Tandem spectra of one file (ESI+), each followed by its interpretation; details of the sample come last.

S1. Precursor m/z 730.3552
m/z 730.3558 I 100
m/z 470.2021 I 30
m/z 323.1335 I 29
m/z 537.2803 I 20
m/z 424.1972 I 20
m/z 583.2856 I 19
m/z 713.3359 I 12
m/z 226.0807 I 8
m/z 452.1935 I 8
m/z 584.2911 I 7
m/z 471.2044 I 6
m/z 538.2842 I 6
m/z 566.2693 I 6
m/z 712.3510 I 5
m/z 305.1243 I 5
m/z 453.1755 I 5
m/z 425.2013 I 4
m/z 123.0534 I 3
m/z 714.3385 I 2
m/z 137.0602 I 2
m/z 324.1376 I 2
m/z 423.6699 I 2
Unassigned. Eluted at 801 s.

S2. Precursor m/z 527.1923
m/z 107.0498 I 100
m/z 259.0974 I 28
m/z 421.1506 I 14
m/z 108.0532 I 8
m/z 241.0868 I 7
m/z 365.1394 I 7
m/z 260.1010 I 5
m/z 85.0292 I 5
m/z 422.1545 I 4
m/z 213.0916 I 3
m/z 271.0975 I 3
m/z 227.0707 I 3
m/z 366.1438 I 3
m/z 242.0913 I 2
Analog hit: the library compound | COc1ccc(CCC(=O)c2c(O)cc(O)cc2OC2OC(CO)C(O)C(O)C2O)cc1 | [M+H]+ | delta +76.0313 | +C6H4. That gives C28H30O10 ([M+H]+). The link is tentative. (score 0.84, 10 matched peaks). Eluted at 805 s.
Peak formulas, by exact mass: 85.0292 C4H5O2+; 107.0498 C7H7O+; 213.0916 C14H13O2+; 241.0868 C15H13O3+; 259.0974 C15H15O4+; 271.0975 C16H15O4+; 365.1394 C22H21O5+ (loss of C6H10O5)

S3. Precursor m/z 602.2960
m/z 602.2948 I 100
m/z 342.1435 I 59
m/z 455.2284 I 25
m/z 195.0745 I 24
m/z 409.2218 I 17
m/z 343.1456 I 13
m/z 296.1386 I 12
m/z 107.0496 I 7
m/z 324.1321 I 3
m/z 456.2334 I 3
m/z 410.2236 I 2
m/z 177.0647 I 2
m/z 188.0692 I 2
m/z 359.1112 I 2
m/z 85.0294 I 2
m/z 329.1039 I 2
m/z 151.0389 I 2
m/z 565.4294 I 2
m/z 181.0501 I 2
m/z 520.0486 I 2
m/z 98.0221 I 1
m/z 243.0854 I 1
Likely formula C31H41N5O6 ([M+Na]+, ion C31H41N5NaO6+). Class: Polypeptides. Estimated probability 0.98. Eluted at 810 s.
Peak formulas, by exact mass: 107.0496 C7H7O+; 296.1386 C15H19N3NaO2+; 324.1321 C13H18N5O5+; 409.2218 C18H32N3NaO6+•; 455.2284 C22H32N4NaO5+ (loss of C9H9NO); 602.2948 C31H41N5NaO6+ precursor

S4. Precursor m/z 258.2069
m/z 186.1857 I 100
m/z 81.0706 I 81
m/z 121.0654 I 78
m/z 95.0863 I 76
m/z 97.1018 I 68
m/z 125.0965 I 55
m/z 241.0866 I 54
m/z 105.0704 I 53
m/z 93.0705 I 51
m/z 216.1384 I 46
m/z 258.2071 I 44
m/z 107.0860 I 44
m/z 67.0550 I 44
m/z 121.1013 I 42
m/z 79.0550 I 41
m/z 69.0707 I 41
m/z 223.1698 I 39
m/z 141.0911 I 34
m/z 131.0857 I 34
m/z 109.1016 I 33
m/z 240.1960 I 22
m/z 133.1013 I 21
Composition C14H28NO3+; not identified further. Estimated probability 0.97. Eluted at 812 s.
Peak formulas, by exact mass: 67.0550 C5H7+ (loss of C9H21NO3); 69.0707 C5H9+ (loss of C9H19NO3); 79.0550 C6H7+ (loss of C8H21NO3); 81.0706 C6H9+ (loss of C8H19NO3); 93.0705 C7H9+ (loss of C7H19NO3); 95.0863 C7H11+ (loss of C7H17NO3); 97.1018 C7H13+ (loss of C7H15NO3); 105.0704 C8H9+ (loss of C6H19NO3); 107.0860 C8H11+ (loss of C6H17NO3); 109.1016 C8H13+ (loss of C6H15NO3); 121.0654 C8H9O+ (loss of C6H19NO2); 121.1013 C9H13+ (loss of C5H15NO3); 125.0965 C8H13O+ (loss of C6H15NO2); 131.0857 C10H11+ (loss of C4H17NO3); 133.1013 C10H13+ (loss of C4H15NO3); 141.0911 C8H13O2+ (loss of C6H15NO); 186.1857 C11H24NO+ (loss of C3H4O2); 223.1698 C14H23O2+ (loss of H2O + NH3); 258.2071 C14H28NO3+ precursor

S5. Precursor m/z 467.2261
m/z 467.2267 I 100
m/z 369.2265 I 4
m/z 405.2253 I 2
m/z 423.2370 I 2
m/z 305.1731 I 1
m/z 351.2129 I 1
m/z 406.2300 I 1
Likely formula C22H36O9 ([M+Na]+, ion C22H36NaO9+). Estimated probability 0.90. Eluted at 814 s.
Peak formulas, by exact mass: 305.1731 C16H26NaO4+ (loss of C6H10O5); 369.2265 C18H34NaO6+ (loss of C4H2O3); 423.2370 C21H36NaO7+ (loss of CO2); 467.2267 C22H36NaO9+ precursor

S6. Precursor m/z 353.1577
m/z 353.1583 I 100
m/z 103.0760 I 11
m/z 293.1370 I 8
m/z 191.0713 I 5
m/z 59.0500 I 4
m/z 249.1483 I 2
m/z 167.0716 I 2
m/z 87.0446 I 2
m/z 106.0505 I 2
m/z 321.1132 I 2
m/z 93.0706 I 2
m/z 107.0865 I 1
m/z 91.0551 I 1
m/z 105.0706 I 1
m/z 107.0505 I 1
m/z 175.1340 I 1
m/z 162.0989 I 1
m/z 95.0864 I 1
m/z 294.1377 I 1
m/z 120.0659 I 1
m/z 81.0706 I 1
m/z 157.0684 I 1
Likely formula C16H26O7 ([M+Na]+, ion C16H26NaO7+). Estimated probability 0.92. Eluted at 822 s.
Peak formulas, by exact mass: 59.0500 C3H7O+; 81.0706 C6H9+; 87.0446 C4H7O2+; 91.0551 C7H7+; 93.0706 C7H9+; 95.0864 C7H11+; 103.0760 C5H11O2+; 105.0706 C8H9+; 107.0505 C7H7O+; 107.0865 C8H11+; 167.0716 C9H11O3+ (loss of C7H15NaO4); 175.1340 C9H19O3+ (loss of C7H7NaO4); 191.0713 C11H11O3+ (loss of C5H15NaO4); 249.1483 C13H22NaO3+ (loss of C3H4O4); 293.1370 C14H22NaO5+ (loss of C2H4O2); 353.1583 C16H26NaO7+ precursor

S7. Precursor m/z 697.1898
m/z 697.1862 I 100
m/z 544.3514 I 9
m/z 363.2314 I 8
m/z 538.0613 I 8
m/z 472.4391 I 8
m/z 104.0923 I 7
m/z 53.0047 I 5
Unassigned. Eluted at 826 s.

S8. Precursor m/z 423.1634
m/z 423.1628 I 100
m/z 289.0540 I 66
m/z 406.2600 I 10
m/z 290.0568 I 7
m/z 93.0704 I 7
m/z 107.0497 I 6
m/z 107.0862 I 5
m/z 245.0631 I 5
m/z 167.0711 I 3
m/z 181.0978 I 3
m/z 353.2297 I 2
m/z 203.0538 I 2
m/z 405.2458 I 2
Likely formula C19H28O9 ([M+Na]+, ion C19H28NaO9+). Class: Prenol lipids. Estimated probability 0.92. Eluted at 828 s.
Peak formulas, by exact mass: 93.0704 C7H9+; 107.0497 C7H7O+; 107.0862 C8H11+; 167.0711 C9H11O3+; 289.0540 C9H14NaO9+ (loss of C10H14); 423.1628 C19H28NaO9+ precursor

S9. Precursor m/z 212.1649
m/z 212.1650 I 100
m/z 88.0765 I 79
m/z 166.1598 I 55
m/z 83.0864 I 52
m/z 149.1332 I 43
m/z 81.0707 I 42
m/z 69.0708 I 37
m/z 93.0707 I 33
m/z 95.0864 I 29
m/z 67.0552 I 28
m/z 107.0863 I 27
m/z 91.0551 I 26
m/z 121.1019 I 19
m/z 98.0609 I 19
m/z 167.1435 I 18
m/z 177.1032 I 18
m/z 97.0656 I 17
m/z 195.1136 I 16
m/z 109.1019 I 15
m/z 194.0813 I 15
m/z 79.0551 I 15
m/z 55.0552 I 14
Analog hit: Dodecanedioic acid | O=C(O)CCCCCCCCCCC(=O)O | [M+H-H2O]+ | delta -0.9840 | +HN -O. That gives C12H22NO2+. The formula is firmer than the structure. Eluted at 837 s.
Peak formulas, by exact mass: 55.0552 C4H7+ (loss of C8H15NO2); 67.0552 C5H7+ (loss of C7H15NO2); 69.0708 C5H9+ (loss of C7H13NO2); 79.0551 C6H7+ (loss of C6H15NO2); 81.0707 C6H9+ (loss of C6H13NO2); 83.0864 C6H11+ (loss of C6H11NO2); 88.0765 C4H10NO+ (loss of C8H12O); 91.0551 C7H7+ (loss of C5H15NO2); 93.0707 C7H9+ (loss of C5H13NO2); 95.0864 C7H11+ (loss of C5H11NO2); 97.0656 C6H9O+ (loss of C6H13NO); 107.0863 C8H11+ (loss of C4H11NO2); 109.1019 C8H13+ (loss of C4H9NO2); 121.1019 C9H13+ (loss of C3H9NO2); 149.1332 C11H17+ (loss of CH5NO2); 166.1598 C11H20N+ (loss of CH2O2); 167.1435 C11H19O+ (loss of CH3NO); 212.1650 C12H22NO2+ precursor

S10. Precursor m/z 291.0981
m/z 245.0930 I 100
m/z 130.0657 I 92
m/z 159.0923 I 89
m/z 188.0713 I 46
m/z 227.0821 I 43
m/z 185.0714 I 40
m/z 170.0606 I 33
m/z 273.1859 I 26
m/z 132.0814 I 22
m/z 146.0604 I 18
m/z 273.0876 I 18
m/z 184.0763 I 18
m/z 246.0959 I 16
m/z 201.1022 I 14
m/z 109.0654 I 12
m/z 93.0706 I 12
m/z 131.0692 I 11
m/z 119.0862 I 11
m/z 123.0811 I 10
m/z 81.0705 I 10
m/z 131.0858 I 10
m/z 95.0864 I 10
Composition C14H15N2O5+; not identified further. Class: Carboxylic acids and derivatives. Estimated probability 1.00. Eluted at 843 s.
Peak formulas, by exact mass: 81.0705 C6H9+; 93.0706 C7H9+ (loss of C7H6N2O5); 95.0864 C7H11+ (loss of C7H4N2O5); 109.0654 C7H9O+ (loss of C7H6N2O4); 119.0862 C9H11+ (loss of C5H4N2O5); 123.0811 C8H11O+ (loss of C6H4N2O4); 130.0657 C9H8N+ (loss of C5H7NO5); 131.0858 C10H11+ (loss of C4H4N2O5); 132.0814 C9H10N+ (loss of C5H5NO5); 146.0604 C9H8NO+ (loss of C5H7NO4); 159.0923 C10H11N2+ (loss of C4H4O5); 170.0606 C11H8NO+ (loss of C3H7NO4); 184.0763 C12H10NO+ (loss of C2H5NO4); 185.0714 C11H9N2O+ (loss of C3H6O4); 188.0713 C11H10NO2+ (loss of C3H5NO3); 227.0821 C13H11N2O2+ (loss of CH2O2 + H2O); 245.0930 C13H13N2O3+ (loss of CH2O2); 273.0876 C14H13N2O4+ (loss of H2O)

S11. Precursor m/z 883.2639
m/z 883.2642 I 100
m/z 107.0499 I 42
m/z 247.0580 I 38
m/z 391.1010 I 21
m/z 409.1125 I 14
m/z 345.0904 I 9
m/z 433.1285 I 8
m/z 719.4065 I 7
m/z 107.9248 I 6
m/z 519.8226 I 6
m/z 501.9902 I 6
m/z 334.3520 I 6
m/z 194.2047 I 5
Unknown. Eluted at 844 s.

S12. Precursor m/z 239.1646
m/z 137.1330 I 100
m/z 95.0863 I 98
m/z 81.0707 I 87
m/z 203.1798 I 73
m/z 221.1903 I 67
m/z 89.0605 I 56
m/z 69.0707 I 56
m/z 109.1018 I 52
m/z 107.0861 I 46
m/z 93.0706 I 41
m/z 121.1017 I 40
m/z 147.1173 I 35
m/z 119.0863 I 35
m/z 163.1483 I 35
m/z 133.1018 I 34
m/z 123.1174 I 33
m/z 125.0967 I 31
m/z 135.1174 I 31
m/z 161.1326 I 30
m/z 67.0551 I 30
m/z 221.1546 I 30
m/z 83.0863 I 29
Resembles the [M+H]+ spectrum of 1-methyl-4-(6-methylhept-5-en-2-yl)-2,3-dioxabicyclo[2.2.2]oct-5-ene (CC(C)=CCCC(C)C12C=CC(C)(CC1)OO2, m/z 237.1849); the precursor differs by +O -CH2. Likely C14H22O3, observed as [M+H]+. The scaffold is a hypothesis. Eluted at 848 s.
Peak formulas, by exact mass: 67.0551 C5H7+ (loss of C9H16O3); 69.0707 C5H9+ (loss of C9H14O3); 81.0707 C6H9+ (loss of C8H14O3); 83.0863 C6H11+ (loss of C8H12O3); 93.0706 C7H9+ (loss of C7H14O3); 95.0863 C7H11+ (loss of C7H12O3); 107.0861 C8H11+ (loss of C6H12O3); 109.1018 C8H13+ (loss of C6H10O3); 119.0863 C9H11+ (loss of C5H12O3); 121.1017 C9H13+ (loss of C5H10O3); 123.1174 C9H15+ (loss of C5H8O3); 125.0967 C8H13O+ (loss of C6H10O2); 133.1018 C10H13+ (loss of C4H10O3); 135.1174 C10H15+ (loss of C4H8O3); 147.1173 C11H15+ (loss of C3H8O3); 161.1326 C12H17+ (loss of C2H6O3); 221.1546 C14H21O2+ (loss of H2O)

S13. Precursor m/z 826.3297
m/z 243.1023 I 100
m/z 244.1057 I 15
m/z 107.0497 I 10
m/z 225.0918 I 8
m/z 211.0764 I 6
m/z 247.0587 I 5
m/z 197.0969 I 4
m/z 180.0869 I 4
Likely formula C21H24O8 ([2M+NH4]+, ion C42H52NO16+). Another ion of the same compound would help confirm this. Estimated probability 0.92. Eluted at 851 s.
Peak formulas, by exact mass: 107.0497 C7H7O+; 211.0764 C14H11O2+; 225.0918 C15H13O2+; 243.1023 C15H15O3+

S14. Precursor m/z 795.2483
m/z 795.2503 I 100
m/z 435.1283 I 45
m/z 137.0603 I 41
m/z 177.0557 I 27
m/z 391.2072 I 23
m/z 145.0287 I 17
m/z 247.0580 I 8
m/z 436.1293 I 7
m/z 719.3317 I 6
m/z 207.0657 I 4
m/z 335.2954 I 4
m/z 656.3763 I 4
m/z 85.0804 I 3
Likely formula C38H44O17 ([M+Na]+, ion C38H44NaO17+). Estimated probability 0.91. Eluted at 855 s.
Peak formulas, by exact mass: 137.0603 C8H9O2+; 145.0287 C9H5O2+; 177.0557 C10H9O3+; 207.0657 C11H11O4+; 391.2072 C29H27O+; 435.1283 C19H24NaO10+; 795.2503 C38H44NaO17+ precursor

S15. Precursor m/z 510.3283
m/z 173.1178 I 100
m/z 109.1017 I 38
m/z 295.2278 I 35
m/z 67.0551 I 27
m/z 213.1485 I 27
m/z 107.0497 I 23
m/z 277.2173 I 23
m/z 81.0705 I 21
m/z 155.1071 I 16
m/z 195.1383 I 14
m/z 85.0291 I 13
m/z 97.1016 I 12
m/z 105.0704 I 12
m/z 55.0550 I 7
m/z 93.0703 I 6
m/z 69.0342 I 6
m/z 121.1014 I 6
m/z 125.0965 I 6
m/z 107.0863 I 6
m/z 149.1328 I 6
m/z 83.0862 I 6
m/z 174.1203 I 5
Likely formula C24H44O10 ([M+NH4]+, ion C24H48NO10+). Estimated probability 0.98. Eluted at 863 s.
Peak formulas, by exact mass: 55.0550 C4H7+; 67.0551 C5H7+; 69.0342 C4H5O+; 81.0705 C6H9+; 83.0862 C6H11+; 85.0291 C4H5O2+; 93.0703 C7H9+; 97.1016 C7H13+; 105.0704 C8H9+; 107.0497 C7H7O+; 107.0863 C8H11+; 109.1017 C8H13+; 121.1014 C9H13+; 125.0965 C8H13O+; 149.1328 C11H17+; 155.1071 C9H15O2+; 173.1178 C9H17O3+; 195.1383 C12H19O2+; 277.2173 C18H29O2+

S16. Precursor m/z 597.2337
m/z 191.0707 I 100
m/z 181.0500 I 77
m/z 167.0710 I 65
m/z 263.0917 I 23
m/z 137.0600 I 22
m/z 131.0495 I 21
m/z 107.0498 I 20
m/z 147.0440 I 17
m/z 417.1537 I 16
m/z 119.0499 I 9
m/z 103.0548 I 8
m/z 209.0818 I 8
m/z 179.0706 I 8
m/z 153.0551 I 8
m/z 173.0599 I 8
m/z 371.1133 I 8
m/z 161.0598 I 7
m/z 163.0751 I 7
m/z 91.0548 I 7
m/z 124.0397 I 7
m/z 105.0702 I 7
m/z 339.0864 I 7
Composition C32H37O11+; not identified further. Class: Furanoid lignans. Estimated probability 0.98. Eluted at 864 s.
Peak formulas, by exact mass: 91.0548 C7H7+; 103.0548 C8H7+; 105.0702 C8H9+; 107.0498 C7H7O+; 119.0499 C8H7O+; 131.0495 C9H7O+; 137.0600 C8H9O2+; 147.0440 C9H7O2+; 153.0551 C8H9O3+; 161.0598 C10H9O2+; 167.0710 C9H11O3+; 173.0599 C11H9O2+; 179.0706 C10H11O3+; 181.0500 C9H9O4+; 191.0707 C11H11O3+; 209.0818 C11H13O4+

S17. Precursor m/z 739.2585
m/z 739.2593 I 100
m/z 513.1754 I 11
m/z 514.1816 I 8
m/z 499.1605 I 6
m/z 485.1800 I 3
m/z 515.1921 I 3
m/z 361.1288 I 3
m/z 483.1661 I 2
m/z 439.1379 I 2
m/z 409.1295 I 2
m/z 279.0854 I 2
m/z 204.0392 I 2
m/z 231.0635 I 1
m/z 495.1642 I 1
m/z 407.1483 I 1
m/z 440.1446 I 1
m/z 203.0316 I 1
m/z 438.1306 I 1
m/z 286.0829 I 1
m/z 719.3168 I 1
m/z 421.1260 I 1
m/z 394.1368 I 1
Likely formula C36H44O15 ([M+Na]+, ion C36H44NaO15+). Estimated probability 0.92. Eluted at 866 s.
Peak formulas, by exact mass: 231.0635 C11H12NaO4+; 279.0854 C12H16NaO6+; 361.1288 C17H22NaO7+; 407.1483 C22H24NaO6+; 409.1295 C23H21O7+; 439.1379 C22H24NaO8+; 483.1661 C24H28NaO9+; 485.1800 C24H30NaO9+; 495.1642 C25H28NaO9+; 499.1605 C24H28NaO10+; 513.1754 C25H30NaO10+; 515.1921 C25H32NaO10+; 739.2593 C36H44NaO15+ precursor

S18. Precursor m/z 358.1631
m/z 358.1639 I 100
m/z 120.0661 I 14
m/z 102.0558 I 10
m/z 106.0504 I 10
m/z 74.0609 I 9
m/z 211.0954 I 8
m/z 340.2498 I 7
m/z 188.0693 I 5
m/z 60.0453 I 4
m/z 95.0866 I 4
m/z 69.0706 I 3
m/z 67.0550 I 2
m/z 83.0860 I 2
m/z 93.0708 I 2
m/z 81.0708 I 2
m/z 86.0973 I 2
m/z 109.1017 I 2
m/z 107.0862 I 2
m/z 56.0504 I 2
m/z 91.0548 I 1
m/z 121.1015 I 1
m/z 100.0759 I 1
Likely formula C18H25NO5 ([M+Na]+, ion C18H25NNaO5+). Estimated probability 0.96. Eluted at 867 s.
Candidates for C18H25NO5 [M+Na]+, with the chance of each: 0.10 9-[[(1S)-1-carboxy-2-phenylethyl]amino]-9-oxononanoic acid, O=C(O)CCCCCCCC(=O)NC(Cc1ccccc1)C(=O)O (in silico); 0.90 other
Peak formulas, by exact mass: 56.0504 C3H6N+; 60.0453 C2H6NO+; 67.0550 C5H7+; 69.0706 C5H9+; 74.0609 C3H8NO+; 81.0708 C6H9+; 83.0860 C6H11+; 86.0973 C5H12N+; 91.0548 C7H7+; 93.0708 C7H9+; 95.0866 C7H11+; 100.0759 C5H10NO+; 102.0558 C4H8NO2+; 106.0504 C3H8NO3+; 107.0862 C8H11+; 109.1017 C8H13+; 120.0661 C4H10NO3+; 121.1015 C9H13+; 188.0693 C9H11NNaO2+ (loss of C9H14O3); 211.0954 C9H16NaO4+ (loss of C9H9NO); 358.1639 C18H25NNaO5+ precursor

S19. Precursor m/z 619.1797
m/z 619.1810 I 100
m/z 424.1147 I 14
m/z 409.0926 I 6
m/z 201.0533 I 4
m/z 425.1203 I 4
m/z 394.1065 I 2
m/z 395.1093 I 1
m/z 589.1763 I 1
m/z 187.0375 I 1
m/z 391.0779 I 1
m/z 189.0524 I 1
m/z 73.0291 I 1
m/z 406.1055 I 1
Likely formula C31H32O12 ([M+Na]+, ion C31H32NaO12+). Estimated probability 0.99. Eluted at 868 s.
Candidates for C31H32O12 [M+Na]+, with the chance of each: 0.13 COc1cc(C(=O)C(CO)Oc2c(OC)cc(C3Oc4c(OC)cc(C=CC(=O)O)cc4C3CO)cc2OC)ccc1O (in silico); 0.05 COc1cc(C(=O)C(CO)Oc2c(OC)cc(C3Oc4c(OC)cc(C=CC=O)cc4C3CO)c(O)c2OC)ccc1O (in silico); 0.82 other
Peak formulas, by exact mass: 73.0291 C3H5O2+; 187.0375 C9H8NaO3+; 189.0524 C9H10NaO3+; 201.0533 C10H10NaO3+; 394.1065 C22H18O7+•; 409.0926 C20H18NaO8+; 424.1147 C21H21NaO8+•; 619.1810 C31H32NaO12+ precursor

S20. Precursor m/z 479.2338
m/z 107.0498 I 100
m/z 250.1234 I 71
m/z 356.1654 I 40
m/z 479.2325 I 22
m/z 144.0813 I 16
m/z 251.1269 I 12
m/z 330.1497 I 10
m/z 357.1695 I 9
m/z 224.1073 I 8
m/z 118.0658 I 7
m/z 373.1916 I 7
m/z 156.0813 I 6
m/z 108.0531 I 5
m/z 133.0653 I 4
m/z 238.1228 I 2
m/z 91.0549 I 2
Likely formula C31H30N2O3 ([M+H]+, ion C31H31N2O3+). Estimated probability 0.94. Eluted at 870 s.
Peak formulas, by exact mass: 107.0498 C7H7O+; 118.0658 C8H8N+; 133.0653 C9H9O+; 144.0813 C10H10N+; 156.0813 C11H10N+; 224.1073 C15H14NO+; 250.1234 C17H16NO+; 479.2325 C31H31N2O3+ precursor

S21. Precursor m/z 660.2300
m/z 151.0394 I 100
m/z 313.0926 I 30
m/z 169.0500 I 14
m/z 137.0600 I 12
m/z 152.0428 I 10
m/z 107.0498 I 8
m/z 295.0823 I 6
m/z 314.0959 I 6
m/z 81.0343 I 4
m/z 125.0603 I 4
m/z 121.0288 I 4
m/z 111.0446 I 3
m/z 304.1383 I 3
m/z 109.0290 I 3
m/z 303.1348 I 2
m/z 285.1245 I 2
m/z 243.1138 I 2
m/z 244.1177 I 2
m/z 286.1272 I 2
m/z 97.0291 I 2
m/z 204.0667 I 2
Likely formula C32H34O14 ([M+NH4]+, ion C32H38NO14+). Class: Tannins. Estimated probability 0.95. Eluted at 873 s.
Peak formulas, by exact mass: 81.0343 C5H5O+; 107.0498 C7H7O+; 137.0600 C8H9O2+; 151.0394 C8H7O3+; 169.0500 C8H9O4+; 295.0823 C14H15O7+; 313.0926 C14H17O8+

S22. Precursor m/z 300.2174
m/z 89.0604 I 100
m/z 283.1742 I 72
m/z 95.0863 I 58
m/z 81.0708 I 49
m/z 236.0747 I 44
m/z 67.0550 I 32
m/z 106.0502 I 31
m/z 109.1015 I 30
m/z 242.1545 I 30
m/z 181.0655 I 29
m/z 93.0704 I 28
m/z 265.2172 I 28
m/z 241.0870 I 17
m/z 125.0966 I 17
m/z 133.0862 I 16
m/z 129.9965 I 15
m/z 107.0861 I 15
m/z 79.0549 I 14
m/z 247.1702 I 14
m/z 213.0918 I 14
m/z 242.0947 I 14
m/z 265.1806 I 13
Composition C16H30NO4+; not identified further. Estimated probability 0.99. Eluted at 873 s.
Peak formulas, by exact mass: 67.0550 C5H7+; 79.0549 C6H7+; 81.0708 C6H9+; 93.0704 C7H9+; 95.0863 C7H11+; 107.0861 C8H11+ (loss of C8H19NO4); 109.1015 C8H13+ (loss of C8H17NO4); 125.0966 C8H13O+ (loss of C8H17NO3); 247.1702 C16H23O2+ (loss of 2 H2O + NH3); 265.1806 C16H25O3+ (loss of H2O + NH3)

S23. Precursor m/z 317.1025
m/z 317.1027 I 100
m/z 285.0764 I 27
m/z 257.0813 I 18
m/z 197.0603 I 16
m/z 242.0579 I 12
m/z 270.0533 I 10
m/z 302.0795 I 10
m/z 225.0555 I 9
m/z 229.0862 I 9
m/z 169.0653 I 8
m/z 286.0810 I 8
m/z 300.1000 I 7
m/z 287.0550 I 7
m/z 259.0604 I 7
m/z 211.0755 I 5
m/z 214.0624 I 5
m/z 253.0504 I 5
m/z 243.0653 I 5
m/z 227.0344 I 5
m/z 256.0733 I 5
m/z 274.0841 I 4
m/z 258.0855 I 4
Likely formula C17H16O6 ([M+H]+, ion C17H17O6+). Estimated probability 0.92. Eluted at 874 s.
Peak formulas, by exact mass: 169.0653 C12H9O+ (loss of C5H8O5); 197.0603 C13H9O2+ (loss of C4H8O4); 225.0555 C14H9O3+ (loss of C3H8O3); 227.0344 C13H7O4+ (loss of C4H10O2); 229.0862 C14H13O3+ (loss of C3H4O3); 242.0579 C14H10O4+•; 253.0504 C15H9O4+ (loss of C2H8O2); 257.0813 C15H13O4+ (loss of C2H4O2); 270.0533 C15H10O5+•; 274.0841 C15H14O5+•; 285.0764 C16H13O5+ (loss of CH4O); 300.1000 C17H16O5+•; 302.0795 C16H14O6+•; 317.1027 C17H17O6+ precursor

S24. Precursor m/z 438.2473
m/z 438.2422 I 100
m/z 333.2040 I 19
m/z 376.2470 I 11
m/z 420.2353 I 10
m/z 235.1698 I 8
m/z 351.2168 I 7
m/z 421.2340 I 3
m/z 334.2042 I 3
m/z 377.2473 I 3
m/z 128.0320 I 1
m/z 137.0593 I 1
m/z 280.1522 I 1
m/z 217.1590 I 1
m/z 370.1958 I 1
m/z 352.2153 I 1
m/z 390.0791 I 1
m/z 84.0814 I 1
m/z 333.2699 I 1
Unassigned. Eluted at 878 s.

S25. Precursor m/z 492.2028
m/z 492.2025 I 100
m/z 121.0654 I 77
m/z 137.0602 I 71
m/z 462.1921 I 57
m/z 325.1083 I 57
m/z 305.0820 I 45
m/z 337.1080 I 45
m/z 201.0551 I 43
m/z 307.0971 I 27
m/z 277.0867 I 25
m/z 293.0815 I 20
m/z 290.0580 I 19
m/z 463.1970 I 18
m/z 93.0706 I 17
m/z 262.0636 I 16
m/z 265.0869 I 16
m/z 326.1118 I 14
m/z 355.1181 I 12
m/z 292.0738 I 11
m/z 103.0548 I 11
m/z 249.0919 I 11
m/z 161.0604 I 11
Composition C28H30NO7+; not identified further. Class: 2-arylbenzofuran flavonoids. Estimated probability 0.99. Eluted at 886 s.
Peak formulas, by exact mass: 93.0706 C7H9+; 103.0548 C8H7+; 121.0654 C8H9O+; 137.0602 C8H9O2+; 161.0604 C10H9O2+; 201.0551 C12H9O3+; 249.0919 C17H13O2+; 262.0636 C17H10O3+•; 265.0869 C17H13O3+; 277.0867 C18H13O3+; 290.0580 C18H10O4+•; 292.0738 C18H12O4+•; 305.0820 C19H13O4+ (loss of C9H17NO3); 325.1083 C19H17O5+ (loss of C9H13NO2); 337.1080 C20H17O5+ (loss of C8H13NO2); 492.2025 C28H30NO7+ precursor

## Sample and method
Organism: Cyrtopodium glutiniferum
MS platform: Q Exactive Plus
Preparation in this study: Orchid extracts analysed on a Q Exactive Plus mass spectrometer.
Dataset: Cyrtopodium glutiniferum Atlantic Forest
